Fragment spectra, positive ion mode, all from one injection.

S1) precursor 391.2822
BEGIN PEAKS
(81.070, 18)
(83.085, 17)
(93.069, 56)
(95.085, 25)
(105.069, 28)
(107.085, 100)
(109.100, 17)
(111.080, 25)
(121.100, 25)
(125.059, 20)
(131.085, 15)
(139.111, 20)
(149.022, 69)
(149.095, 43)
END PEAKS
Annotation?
Likely formula C24H38O4 ([M+H]+, ion C24H39O4+). (p = 0.79). It comes off at 9.8 min.
Possible structures for C24H38O4 [M+H]+ (probability): Apocholic acid, CC(CCC(=O)O)C1CCC2=C3CCC4CC(O)CCC4(C)C3CC(O)C21C 12%; CCC(C)=CC=CC=CCCC(C)C(=O)C(OC)C(O)C(C)=CC(C)C(C)=O 4%; bis[(2E)-3,7-dimethylocta-2,6-dienyl] butanedioate, CC(C)=CCCC(C)=CCOC(=O)CCC(=O)OCC=C(C)CCC=C(C)C 4%; none of these 80%
Peak formulas, by exact mass: m/z 149.095 C10H13O+; m/z 149.022 C8H5O3+; m/z 139.111 C9H15O+; m/z 131.085 C10H11+; m/z 125.059 C7H9O2+; m/z 121.100 C9H13+; m/z 111.080 C7H11O+; m/z 109.100 C8H13+; m/z 107.085 C8H11+; m/z 105.069 C8H9+; m/z 95.085 C7H11+; m/z 93.069 C7H9+; m/z 83.085 C6H11+; m/z 81.070 C6H9+

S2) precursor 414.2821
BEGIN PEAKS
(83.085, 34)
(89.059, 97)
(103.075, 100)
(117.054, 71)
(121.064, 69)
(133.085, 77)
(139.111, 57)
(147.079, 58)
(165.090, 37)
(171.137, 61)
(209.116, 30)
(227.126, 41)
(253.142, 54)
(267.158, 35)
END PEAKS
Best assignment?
Likely formula C22H36O6 ([M+NH4]+, ion C22H40NO6+). (p = 0.97). It comes off at 9.8 min.
Peak formulas, by exact mass: m/z 267.158 C15H23O4+; m/z 253.142 C14H21O4+; m/z 227.126 C12H19O4+; m/z 209.116 C12H17O3+; m/z 171.137 C10H19O2+; m/z 165.090 C10H13O2+; m/z 147.079 C10H11O+; m/z 139.111 C9H15O+; m/z 121.064 C8H9O+; m/z 117.054 C5H9O3+; m/z 103.075 C5H11O2+; m/z 83.085 C6H11+

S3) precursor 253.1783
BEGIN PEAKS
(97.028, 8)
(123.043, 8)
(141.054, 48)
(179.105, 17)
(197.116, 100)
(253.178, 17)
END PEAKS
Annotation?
Likely formula C15H24O3 ([M+H]+, ion C15H25O3+). (p = 0.94). It comes off at 9.8 min.
Possible structures for C15H24O3 [M+H]+ (probability): 5,7-ditert-butyl-8-oxabicyclo[3.2.1]octane-3,6-dione, CC(C)(C)C1C(=O)C2(C(C)(C)C)CC(=O)CC1O2 9%; CC(C)(C)CC(=O)C=CC=CC(=O)OC(C)(C)C (in silico) 4%; none of these 87%
Peak formulas, by exact mass: m/z 253.178 precursor; m/z 197.116 C11H17O3+; m/z 179.105 C11H15O2+; m/z 141.054 C7H9O3+; m/z 123.043 C7H7O2+; m/z 97.028 C5H5O2+

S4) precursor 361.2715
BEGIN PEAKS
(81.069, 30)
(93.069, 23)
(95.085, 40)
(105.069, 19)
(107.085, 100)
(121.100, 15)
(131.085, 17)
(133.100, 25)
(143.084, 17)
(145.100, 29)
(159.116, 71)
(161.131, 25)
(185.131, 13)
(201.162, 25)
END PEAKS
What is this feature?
Likely formula C23H36O3 ([M+H]+, ion C23H37O3+). (p = 0.78). It comes off at 9.8 min.
Peak formulas, by exact mass: m/z 201.162 C15H21+; m/z 185.131 C14H17+; m/z 161.131 C12H17+; m/z 159.116 C12H15+; m/z 145.100 C11H13+; m/z 143.084 C11H11+; m/z 133.100 C10H13+; m/z 131.085 C10H11+; m/z 121.100 C9H13+; m/z 107.085 C8H11+; m/z 105.069 C8H9+; m/z 95.085 C7H11+; m/z 93.069 C7H9+; m/z 81.069 C6H9+

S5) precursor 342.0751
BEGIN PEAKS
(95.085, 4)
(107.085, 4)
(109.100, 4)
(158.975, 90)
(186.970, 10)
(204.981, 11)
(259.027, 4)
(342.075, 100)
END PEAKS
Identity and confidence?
Level 3: C15H17Cl2N3O2 | [M+H]+ | Propiconazole or isomer | CCCC1COC(Cn2cncn2)(c2ccc(Cl)cc2Cl)O1. It comes off at 9.8 min.
Peak formulas, by exact mass: m/z 342.075 precursor; m/z 259.027 C12H13Cl2O2+; m/z 204.981 C8H7Cl2O2+; m/z 186.970 C8H5Cl2O+; m/z 158.975 C7H5Cl2+

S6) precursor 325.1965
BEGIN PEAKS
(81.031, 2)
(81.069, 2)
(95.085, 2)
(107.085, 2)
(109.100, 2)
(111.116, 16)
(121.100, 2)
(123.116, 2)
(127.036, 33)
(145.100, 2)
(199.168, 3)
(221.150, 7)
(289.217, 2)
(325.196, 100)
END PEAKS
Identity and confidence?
Likely formula C16H30O5 ([M+Na]+, ion C16H30NaO5+). (p = 0.97). It comes off at 9.9 min.
Peak formulas, by exact mass: m/z 325.196 precursor; m/z 221.150 C12H22NaO2+; m/z 199.168 C12H23O2+; m/z 145.100 C11H13+; m/z 127.036 C4H8NaO3+; m/z 123.116 C9H15+; m/z 121.100 C9H13+; m/z 111.116 C8H15+; m/z 109.100 C8H13+; m/z 107.085 C8H11+; m/z 95.085 C7H11+; m/z 81.069 C6H9+; m/z 81.031 C3H6NaO+

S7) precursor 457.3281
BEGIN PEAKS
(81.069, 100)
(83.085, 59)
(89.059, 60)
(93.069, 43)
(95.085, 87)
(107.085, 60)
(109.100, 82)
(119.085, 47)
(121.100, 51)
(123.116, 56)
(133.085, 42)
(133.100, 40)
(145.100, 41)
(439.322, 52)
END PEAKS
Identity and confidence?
Likely formula C29H44O4 ([M+H]+, ion C29H45O4+). (p = 0.83). It comes off at 9.9 min.
Peak formulas, by exact mass: m/z 145.100 C11H13+; m/z 133.100 C10H13+; m/z 123.116 C9H15+; m/z 121.100 C9H13+; m/z 119.085 C9H11+; m/z 109.100 C8H13+; m/z 107.085 C8H11+; m/z 95.085 C7H11+; m/z 93.069 C7H9+; m/z 83.085 C6H11+; m/z 81.069 C6H9+

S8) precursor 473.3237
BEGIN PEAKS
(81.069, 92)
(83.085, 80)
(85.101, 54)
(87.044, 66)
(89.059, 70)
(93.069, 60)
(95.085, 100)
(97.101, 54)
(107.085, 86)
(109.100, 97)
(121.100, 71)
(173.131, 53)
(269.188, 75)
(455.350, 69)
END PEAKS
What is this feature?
Ion formula probably C29H45O5+. (p = 0.83). It comes off at 9.9 min.
Peak formulas, by exact mass: m/z 269.188 C19H25O+; m/z 173.131 C13H17+; m/z 121.100 C9H13+; m/z 109.100 C8H13+; m/z 107.085 C8H11+; m/z 97.101 C7H13+; m/z 95.085 C7H11+; m/z 93.069 C7H9+; m/z 87.044 C4H7O2+; m/z 85.101 C6H13+; m/z 83.085 C6H11+; m/z 81.069 C6H9+

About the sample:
Source given for the study: environmental samples
Mass spectrometer: Q Exactive
Sample: material: sea spray aerosol; bloom: 3; setting: BEAST 2018 mesocosm experiment
Project: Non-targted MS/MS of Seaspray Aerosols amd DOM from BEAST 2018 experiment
Keywords: DOM, Seaspray, Aerosol
Repository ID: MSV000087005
